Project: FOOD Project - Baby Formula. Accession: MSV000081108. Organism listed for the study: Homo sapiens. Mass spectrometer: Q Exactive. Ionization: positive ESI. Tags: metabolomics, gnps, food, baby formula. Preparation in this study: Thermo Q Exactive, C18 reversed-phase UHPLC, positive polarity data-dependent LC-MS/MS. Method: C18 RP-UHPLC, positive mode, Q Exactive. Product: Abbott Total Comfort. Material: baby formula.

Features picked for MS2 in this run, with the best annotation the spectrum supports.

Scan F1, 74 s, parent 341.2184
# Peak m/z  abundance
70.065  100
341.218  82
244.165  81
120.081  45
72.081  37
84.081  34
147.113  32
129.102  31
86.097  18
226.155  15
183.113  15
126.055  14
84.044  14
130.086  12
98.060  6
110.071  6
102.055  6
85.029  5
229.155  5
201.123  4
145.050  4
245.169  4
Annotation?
Formula C16H28N4O4, ion [M+H]+. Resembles prolylprolyllysine (NCCCCC(NC(=O)C1CCCN1C(=O)C1CCCN1)C(=O)O) but not peak for peak; possibly an isomer. (Polypeptides)

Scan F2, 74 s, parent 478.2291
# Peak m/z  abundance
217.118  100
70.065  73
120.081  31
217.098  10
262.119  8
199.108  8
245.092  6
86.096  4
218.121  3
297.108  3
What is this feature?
Composition C22H32N5O7+; not identified further. Likely class: Polypeptides.

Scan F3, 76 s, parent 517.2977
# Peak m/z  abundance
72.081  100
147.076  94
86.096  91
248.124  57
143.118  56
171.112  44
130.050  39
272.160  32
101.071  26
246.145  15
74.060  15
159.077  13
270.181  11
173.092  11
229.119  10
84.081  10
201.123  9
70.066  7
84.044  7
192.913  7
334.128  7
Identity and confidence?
Fragment formulas: 147.076 C5H11N2O3+, 86.096 C5H12N+, 72.081 C4H10N+. C22H41N6O8+; most likely C22H40N6O8 as [M+H]+. No structure assigned. Likely class: Carboxylic acids and derivatives.

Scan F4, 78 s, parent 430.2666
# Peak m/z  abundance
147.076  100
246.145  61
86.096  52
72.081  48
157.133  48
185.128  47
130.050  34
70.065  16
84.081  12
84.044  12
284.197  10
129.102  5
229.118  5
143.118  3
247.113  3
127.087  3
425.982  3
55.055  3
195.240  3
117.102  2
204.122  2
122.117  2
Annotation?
Fragments: 246.145 C10H20N3O4+, 185.128 C9H17N2O2+, 157.133 C8H17N2O+, 147.076 C5H11N2O3+, 86.096 C5H12N+, 72.081 C4H10N+. C19H36N5O6+; most likely C19H35N5O6 as [M+H]+. No structure assigned. Likely class: Polypeptides.
Candidates for C19H35N5O6 [M+H]+, with the chance of each: CCC(C)C(NC(=O)C(C)N)C(=O)NC(C(=O)NC(CCC(N)=O)C(=O)O)C(C)C (in silico): 0.06; CC(C)CC(NC(=O)C(C)N)C(=O)NC(C(=O)NC(CCC(N)=O)C(=O)O)C(C)C (in silico): 0.04; none of these: 0.90

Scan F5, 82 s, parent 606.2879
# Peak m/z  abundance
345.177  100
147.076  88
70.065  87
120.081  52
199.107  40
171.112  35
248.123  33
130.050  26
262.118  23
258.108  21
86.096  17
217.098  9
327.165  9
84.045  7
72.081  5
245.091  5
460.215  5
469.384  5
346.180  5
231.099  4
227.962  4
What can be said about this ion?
C27H40N7O9+; most likely C27H39N7O9 as [M+H]+. No structure assigned. Likely class: Polypeptides.
Candidates for C27H39N7O9 [M+H]+, with the chance of each: CC(O)C(NC(=O)C1CCCN1C(=O)C(CC(N)=O)NC(=O)C(N)Cc1ccccc1)C(=O)NC(CCC(N)=O)C(=O)O (in silico): 0.20; none of these: 0.80
